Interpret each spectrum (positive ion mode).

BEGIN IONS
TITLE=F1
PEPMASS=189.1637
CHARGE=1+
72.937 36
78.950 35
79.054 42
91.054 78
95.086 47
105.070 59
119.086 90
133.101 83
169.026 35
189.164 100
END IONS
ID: Ion formula C14H21+; adduct and structure open. Confidence 1.00.
Assigned peaks: 189.164: C14H21+ precursor; 133.101: C10H13+ loss of C4H8; 119.086: C9H11+ loss of C5H10; 105.070: C8H9+ loss of C6H12; 95.086: C7H11+ loss of C7H10; 91.054: C7H7+ loss of C7H14; 79.054: C6H7+ loss of C8H14

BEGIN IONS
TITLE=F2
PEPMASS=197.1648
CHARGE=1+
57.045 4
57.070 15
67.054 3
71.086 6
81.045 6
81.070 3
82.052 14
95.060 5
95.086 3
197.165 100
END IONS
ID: Ion formula C11H21N2O+; adduct and structure open. Confidence 0.92.
Possible structures for C11H20N2O [M+H]+ (probability): 0.12 N-(cyanomethyl)nonanamide, CCCCCCCCC(=O)NCC#N; 0.88 none of these
Assigned peaks: 197.165: C11H21N2O+ precursor; 95.086: C7H11+ loss of C4H10N2O; 95.060: C5H7N2+ loss of C6H14O; 81.070: C6H9+ loss of C5H12N2O; 81.045: C4H5N2+ loss of C7H16O; 71.086: C5H11+ loss of C6H10N2O; 67.054: C5H7+ loss of C6H14N2O; 57.070: C4H9+ loss of C7H12N2O; 57.045: C2H5N2+ loss of C9H16O

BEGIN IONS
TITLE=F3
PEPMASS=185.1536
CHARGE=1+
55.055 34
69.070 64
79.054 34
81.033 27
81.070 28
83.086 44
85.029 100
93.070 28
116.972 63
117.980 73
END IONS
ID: Ion formula C11H21O2+; adduct and structure open. Confidence 0.98.
Possible structures for C11H20O2 [M+H]+ (probability): 0.21 CCCCCCC1(C)CCC(=O)O1; 0.08 delta-Undecalactone, CCCCCCC1CCCC(=O)O1; 0.71 none of these
Assigned peaks: 93.070: C7H9+ loss of C4H12O2; 85.029: C4H5O2+ loss of C7H16; 83.086: C6H11+ loss of C5H10O2; 81.070: C6H9+ loss of C5H12O2; 81.033: C5H5O+ loss of C6H16O; 79.054: C6H7+ loss of C5H14O2; 69.070: C5H9+ loss of C6H12O2; 55.055: C4H7+ loss of C7H14O2

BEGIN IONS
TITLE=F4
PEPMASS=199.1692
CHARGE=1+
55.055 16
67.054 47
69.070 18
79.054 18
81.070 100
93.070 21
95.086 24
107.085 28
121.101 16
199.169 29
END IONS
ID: Ion formula C12H23O2+; adduct and structure open. Confidence 1.00.
Assigned peaks: 199.169: C12H23O2+ precursor; 121.101: C9H13+ loss of C3H10O2; 107.085: C8H11+ loss of C4H12O2; 95.086: C7H11+ loss of C5H12O2; 93.070: C7H9+ loss of C5H14O2; 81.070: C6H9+ loss of C6H14O2; 79.054: C6H7+ loss of C6H16O2; 69.070: C5H9+ loss of C7H14O2; 67.054: C5H7+ loss of C7H16O2; 55.055: C4H7+ loss of C8H16O2

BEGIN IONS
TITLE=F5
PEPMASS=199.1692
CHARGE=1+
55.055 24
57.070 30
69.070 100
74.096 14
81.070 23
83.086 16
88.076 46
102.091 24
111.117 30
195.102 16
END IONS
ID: Ion formula C12H23O2+; adduct and structure open. Confidence 1.00.
Assigned peaks: 111.117: C8H15+ loss of C4H8O2; 83.086: C6H11+ loss of C6H12O2; 81.070: C6H9+ loss of C6H14O2; 69.070: C5H9+ loss of C7H14O2; 57.070: C4H9+ loss of C8H14O2; 55.055: C4H7+ loss of C8H16O2

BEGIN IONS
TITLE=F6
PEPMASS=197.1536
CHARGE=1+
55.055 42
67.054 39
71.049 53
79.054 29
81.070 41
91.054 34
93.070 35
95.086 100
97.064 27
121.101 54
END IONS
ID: Ion formula C12H21O2+; adduct and structure open. Confidence 0.98.
Assigned peaks: 121.101: C9H13+ loss of C3H8O2; 97.064: C6H9O+ loss of C6H12O; 95.086: C7H11+ loss of C5H10O2; 93.070: C7H9+ loss of C5H12O2; 91.054: C7H7+ loss of C5H14O2; 81.070: C6H9+ loss of C6H12O2; 79.054: C6H7+ loss of C6H14O2; 71.049: C4H7O+ loss of C8H14O; 67.054: C5H7+ loss of C7H14O2; 55.055: C4H7+ loss of C8H14O2

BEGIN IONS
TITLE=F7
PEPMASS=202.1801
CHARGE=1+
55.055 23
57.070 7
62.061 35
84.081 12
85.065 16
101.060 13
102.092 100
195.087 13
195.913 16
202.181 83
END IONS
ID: Formula C11H23NO2, ion [M+H]+. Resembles 4-Hydroxy-1-(2-hydroxyethyl)-2,2,6,6-tetramethylpiperidine (CC1(C)CC(O)CC(C)(C)N1CCO) but not peak for peak; possibly an isomer. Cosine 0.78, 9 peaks.
Assigned peaks: 202.181: C11H24NO2+ precursor; 102.092: C5H12NO+ loss of C6H12O; 85.065: C5H9O+ loss of C6H15NO; 84.081: C5H10N+ loss of C6H14O2; 62.061: C2H8NO+ loss of C9H16O; 57.070: C4H9+ loss of C7H15NO2; 55.055: C4H7+ loss of C7H17NO2

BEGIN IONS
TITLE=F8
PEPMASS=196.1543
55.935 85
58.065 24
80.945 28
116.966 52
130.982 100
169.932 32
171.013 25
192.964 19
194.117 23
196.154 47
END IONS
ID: Unknown.

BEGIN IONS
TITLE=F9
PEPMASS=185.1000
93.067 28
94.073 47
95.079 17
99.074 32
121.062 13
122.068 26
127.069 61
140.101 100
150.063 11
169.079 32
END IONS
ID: No annotation.

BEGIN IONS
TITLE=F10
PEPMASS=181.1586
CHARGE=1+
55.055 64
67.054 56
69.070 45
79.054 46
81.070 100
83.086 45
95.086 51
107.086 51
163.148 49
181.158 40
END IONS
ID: Ion formula C12H21O+; adduct and structure open. Confidence 1.00.
Assigned peaks: 181.158: C12H21O+ precursor; 163.148: C12H19+ loss of H2O; 107.086: C8H11+ loss of C4H10O; 95.086: C7H11+ loss of C5H10O; 83.086: C6H11+ loss of C6H10O; 81.070: C6H9+ loss of C6H12O; 79.054: C6H7+ loss of C6H14O; 69.070: C5H9+ loss of C7H12O; 67.054: C5H7+ loss of C7H14O; 55.055: C4H7+ loss of C8H14O

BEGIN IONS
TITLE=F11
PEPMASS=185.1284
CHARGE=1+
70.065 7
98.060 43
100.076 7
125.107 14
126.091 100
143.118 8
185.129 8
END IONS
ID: Ion formula C9H17N2O2+; adduct and structure open. Confidence 1.00.
Assigned peaks: 185.129: C9H17N2O2+ precursor; 143.118: C7H15N2O+ loss of C2H2O; 126.091: C7H12NO+ loss of C2H5NO; 125.107: C7H13N2+ loss of C2H4O2; 100.076: C5H10NO+ loss of C4H7NO; 98.060: C5H8NO+ loss of C4H9NO; 70.065: C4H8N+ loss of C5H9NO2

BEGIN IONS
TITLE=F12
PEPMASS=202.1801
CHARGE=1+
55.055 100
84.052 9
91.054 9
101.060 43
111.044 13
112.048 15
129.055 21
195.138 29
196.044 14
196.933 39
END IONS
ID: Ion formula C11H24NO2+; adduct and structure open. Confidence 0.97.
Assigned peaks: 101.060: C5H9O2+ loss of C6H15N; 91.054: C7H7+ loss of C4H17NO2; 55.055: C4H7+ loss of C7H17NO2

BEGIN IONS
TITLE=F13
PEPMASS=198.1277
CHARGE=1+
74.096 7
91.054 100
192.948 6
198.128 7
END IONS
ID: Ion formula C14H16N+; adduct and structure open. Likely class: Benzene and substituted derivatives. Confidence 1.00.
Assigned peaks: 198.128: C14H16N+ precursor; 91.054: C7H7+ loss of C7H9N

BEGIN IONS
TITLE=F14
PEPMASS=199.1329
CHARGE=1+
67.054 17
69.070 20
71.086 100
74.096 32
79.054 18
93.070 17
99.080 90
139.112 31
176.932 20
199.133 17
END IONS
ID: Ion formula C11H19O3+; adduct and structure open. Confidence 0.99.
Assigned peaks: 199.133: C11H19O3+ precursor; 139.112: C9H15O+ loss of C2H4O2; 99.080: C6H11O+ loss of C5H8O2; 93.070: C7H9+ loss of C4H10O3; 79.054: C6H7+ loss of C5H12O3; 71.086: C5H11+ loss of C6H8O3; 69.070: C5H9+ loss of C6H10O3; 67.054: C5H7+ loss of C6H12O3

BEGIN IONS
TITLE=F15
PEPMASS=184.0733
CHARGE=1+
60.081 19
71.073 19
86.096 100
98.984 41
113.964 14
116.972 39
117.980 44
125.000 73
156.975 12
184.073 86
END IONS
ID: Ion formula C5H15NO4P+; adduct and structure open. Confidence 0.99.
Assigned peaks: 184.073: C5H15NO4P+ precursor; 125.000: C2H6O4P+ loss of C3H9N; 98.984: H4O4P+ loss of C5H11N; 86.096: C5H12N+ loss of H3PO4; 60.081: C3H10N+ loss of C2H5O4P

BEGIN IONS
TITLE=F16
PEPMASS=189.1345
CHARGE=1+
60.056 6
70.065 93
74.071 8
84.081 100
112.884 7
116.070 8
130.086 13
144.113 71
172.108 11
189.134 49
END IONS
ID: Ion formula C7H17N4O2+; adduct and structure open. Confidence 1.00.
Assigned peaks: 189.134: C7H17N4O2+ precursor; 172.108: C7H14N3O2+ loss of NH3; 144.113: C6H14N3O+ loss of CH3NO; 130.086: C6H12NO2+ loss of CH5N3; 116.070: C5H10NO2+ loss of C2H7N3; 84.081: C5H10N+ loss of C2H7N3O2; 70.065: C4H8N+ loss of C3H9N3O2

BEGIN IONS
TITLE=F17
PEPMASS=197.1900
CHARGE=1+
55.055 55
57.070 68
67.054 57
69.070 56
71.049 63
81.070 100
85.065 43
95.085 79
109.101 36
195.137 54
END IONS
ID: Ion formula C13H25O+; adduct and structure open. Confidence 0.99.
Assigned peaks: 109.101: C8H13+ loss of C5H12O; 95.085: C7H11+ loss of C6H14O; 85.065: C5H9O+ loss of C8H16; 81.070: C6H9+ loss of C7H16O; 71.049: C4H7O+ loss of C9H18; 69.070: C5H9+ loss of C8H16O; 67.054: C5H7+ loss of C8H18O; 57.070: C4H9+ loss of C9H16O; 55.055: C4H7+ loss of C9H18O

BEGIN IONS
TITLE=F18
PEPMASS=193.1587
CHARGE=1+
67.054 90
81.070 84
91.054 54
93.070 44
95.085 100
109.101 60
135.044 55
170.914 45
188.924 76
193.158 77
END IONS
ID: Ion formula C13H21O+; adduct and structure open. Confidence 1.00.
Assigned peaks: 193.158: C13H21O+ precursor; 109.101: C8H13+ loss of C5H8O; 95.085: C7H11+ loss of C6H10O; 93.070: C7H9+ loss of C6H12O; 91.054: C7H7+ loss of C6H14O; 81.070: C6H9+ loss of C7H12O; 67.054: C5H7+ loss of C8H14O

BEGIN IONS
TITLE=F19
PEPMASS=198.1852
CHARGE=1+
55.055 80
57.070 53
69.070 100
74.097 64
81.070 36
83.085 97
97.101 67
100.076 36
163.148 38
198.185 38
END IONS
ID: Ion formula C12H24NO+; adduct and structure open. Confidence 1.00.
Assigned peaks: 198.185: C12H24NO+ precursor; 163.148: C12H19+ loss of H2O + NH3; 100.076: C5H10NO+ loss of C7H14; 97.101: C7H13+ loss of C5H11NO; 83.085: C6H11+ loss of C6H13NO; 81.070: C6H9+ loss of C6H15NO; 74.097: C4H12N+ loss of C8H12O; 69.070: C5H9+ loss of C7H15NO; 57.070: C4H9+ loss of C8H15NO; 55.055: C4H7+ loss of C8H17NO

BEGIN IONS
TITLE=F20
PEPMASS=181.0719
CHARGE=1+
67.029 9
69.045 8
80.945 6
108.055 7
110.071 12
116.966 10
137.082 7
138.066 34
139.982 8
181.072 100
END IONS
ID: C7H8N4O2, [M+H]+: Theobromine or an isomer (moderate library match). Cn1cnc2c1c(=O)[nH]c(=O)n2C.
Assigned peaks: 181.072: C7H9N4O2+ precursor; 138.066: C6H8N3O+ loss of HNCO; 137.082: C6H9N4+ loss of CO2; 110.071: C5H8N3+ loss of C2HNO2; 108.055: C5H6N3+ loss of C2H3NO2; 69.045: C3H5N2+ loss of C4H4N2O2; 67.029: C3H3N2+ loss of C4H6N2O2

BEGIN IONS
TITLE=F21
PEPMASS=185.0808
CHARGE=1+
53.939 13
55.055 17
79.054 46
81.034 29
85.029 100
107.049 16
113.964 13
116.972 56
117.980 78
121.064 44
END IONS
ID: Ion formula C9H13O4+; adduct and structure open. Confidence 0.99.
Assigned peaks: 121.064: C8H9O+ loss of CH2O2 + H2O; 107.049: C7H7O+ loss of C2H6O3; 85.029: C4H5O2+ loss of C5H8O2; 81.034: C5H5O+ loss of C4H8O3; 79.054: C6H7+ loss of C3H6O4; 55.055: C4H7+ loss of C5H6O4

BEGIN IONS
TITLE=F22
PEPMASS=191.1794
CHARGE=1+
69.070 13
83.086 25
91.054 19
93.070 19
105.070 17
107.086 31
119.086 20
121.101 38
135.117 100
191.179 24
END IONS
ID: Ion formula C14H23+; adduct and structure open. Confidence 1.00.
Assigned peaks: 191.179: C14H23+ precursor; 135.117: C10H15+ loss of C4H8; 121.101: C9H13+ loss of C5H10; 119.086: C9H11+ loss of C5H12; 107.086: C8H11+ loss of C6H12; 105.070: C8H9+ loss of C6H14; 93.070: C7H9+ loss of C7H14; 91.054: C7H7+ loss of C7H16; 83.086: C6H11+ loss of C8H12; 69.070: C5H9+ loss of C9H14

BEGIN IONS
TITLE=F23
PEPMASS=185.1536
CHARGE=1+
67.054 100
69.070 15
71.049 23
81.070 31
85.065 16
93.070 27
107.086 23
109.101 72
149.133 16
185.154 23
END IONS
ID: Ion C11H21O2+, likely [M+H]+ of C11H20O2; structure open. Confidence 0.90.
Assigned peaks: 185.154: C11H21O2+ precursor; 149.133: C11H17+ loss of 2 H2O; 109.101: C8H13+ loss of C3H8O2; 107.086: C8H11+ loss of C3H10O2; 93.070: C7H9+ loss of C4H12O2; 85.065: C5H9O+ loss of C6H12O; 81.070: C6H9+ loss of C5H12O2; 71.049: C4H7O+ loss of C7H14O; 69.070: C5H9+ loss of C6H12O2; 67.054: C5H7+ loss of C6H14O2

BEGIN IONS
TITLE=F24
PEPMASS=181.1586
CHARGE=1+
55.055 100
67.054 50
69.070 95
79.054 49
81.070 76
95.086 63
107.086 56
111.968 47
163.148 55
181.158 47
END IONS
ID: Ion formula C12H21O+; adduct and structure open. Confidence 1.00.
Assigned peaks: 181.158: C12H21O+ precursor; 163.148: C12H19+ loss of H2O; 107.086: C8H11+ loss of C4H10O; 95.086: C7H11+ loss of C5H10O; 81.070: C6H9+ loss of C6H12O; 79.054: C6H7+ loss of C6H14O; 69.070: C5H9+ loss of C7H12O; 67.054: C5H7+ loss of C7H14O; 55.055: C4H7+ loss of C8H14O

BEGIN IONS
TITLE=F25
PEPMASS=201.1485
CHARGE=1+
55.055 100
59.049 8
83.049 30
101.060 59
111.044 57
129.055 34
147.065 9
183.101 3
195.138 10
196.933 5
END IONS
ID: Ion formula C11H21O3+; adduct and structure open. Likely class: Fatty Acyls. Confidence 1.00.
Assigned peaks: 129.055: C6H9O3+ loss of C5H12; 101.060: C5H9O2+ loss of C6H12O; 83.049: C5H7O+ loss of C6H14O2; 59.049: C3H7O+ loss of C8H14O2; 55.055: C4H7+ loss of C7H14O3

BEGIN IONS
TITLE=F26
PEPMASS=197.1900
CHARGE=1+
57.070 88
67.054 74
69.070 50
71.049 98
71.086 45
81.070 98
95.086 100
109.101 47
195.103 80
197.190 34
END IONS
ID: Ion formula C13H25O+; adduct and structure open. Confidence 1.00.
Assigned peaks: 197.190: C13H25O+ precursor; 109.101: C8H13+ loss of C5H12O; 95.086: C7H11+ loss of C6H14O; 81.070: C6H9+ loss of C7H16O; 71.086: C5H11+ loss of C8H14O; 71.049: C4H7O+ loss of C9H18; 69.070: C5H9+ loss of C8H16O; 67.054: C5H7+ loss of C8H18O; 57.070: C4H9+ loss of C9H16O

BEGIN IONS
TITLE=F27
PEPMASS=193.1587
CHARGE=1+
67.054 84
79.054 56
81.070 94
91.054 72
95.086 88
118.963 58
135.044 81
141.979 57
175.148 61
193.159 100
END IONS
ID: Ion formula C13H21O+; adduct and structure open. Confidence 0.99.
Assigned peaks: 193.159: C13H21O+ precursor; 175.148: C13H19+ loss of H2O; 95.086: C7H11+ loss of C6H10O; 91.054: C7H7+ loss of C6H14O; 81.070: C6H9+ loss of C7H12O; 79.054: C6H7+ loss of C7H14O; 67.054: C5H7+ loss of C8H14O

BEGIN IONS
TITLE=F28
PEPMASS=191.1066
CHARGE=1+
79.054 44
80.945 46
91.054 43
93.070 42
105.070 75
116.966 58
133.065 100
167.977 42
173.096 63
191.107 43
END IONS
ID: Ion formula C12H15O2+; adduct and structure open. Confidence 1.00.
Assigned peaks: 191.107: C12H15O2+ precursor; 173.096: C12H13O+ loss of H2O; 133.065: C9H9O+ loss of C3H6O; 105.070: C8H9+ loss of C4H6O2; 93.070: C7H9+ loss of C5H6O2; 91.054: C7H7+ loss of C5H8O2; 79.054: C6H7+ loss of C6H8O2

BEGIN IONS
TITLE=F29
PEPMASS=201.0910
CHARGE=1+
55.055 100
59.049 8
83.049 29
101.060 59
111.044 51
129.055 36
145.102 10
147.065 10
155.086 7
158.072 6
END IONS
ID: Best ion formula, uncertain: C13H13O2+. Confidence 0.69.
Assigned peaks: 155.086: C12H11+ loss of CH2O2; 145.102: C11H13+ loss of C2O2; 111.044: C6H7O2+ loss of C7H6; 101.060: C5H9O2+ loss of C8H4; 83.049: C5H7O+ loss of C8H6O; 59.049: C3H7O+ loss of C10H6O; 55.055: C4H7+ loss of C9H6O2

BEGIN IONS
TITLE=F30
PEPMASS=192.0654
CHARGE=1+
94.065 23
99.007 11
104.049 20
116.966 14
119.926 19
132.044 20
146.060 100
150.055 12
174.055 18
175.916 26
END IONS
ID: Ion C10H10NO3+, likely [M+H]+ of C10H9NO3; structure open. Confidence 0.90.
Possible structures for C10H9NO3 [M+H]+ (probability): 0.24 (2-oxo-2,3-dihydro-1H-indol-3-yl)acetic acid, O=C(O)CC1C(O)=Nc2ccccc21; 0.03 2-oxo-1,2,3,4-tetrahydroquinoline-4-carboxylic acid, O=C(O)C1CC(O)=Nc2ccccc21; 0.73 none of these
Assigned peaks: 174.055: C10H8NO2+ loss of H2O; 150.055: C8H8NO2+ loss of C2H2O; 146.060: C9H8NO+ loss of CH2O2; 132.044: C8H6NO+ loss of C2H4O2; 104.049: C7H6N+ loss of C3H4O3; 99.007: C4H3O3+ loss of C6H7N; 94.065: C6H8N+ loss of C4H2O3
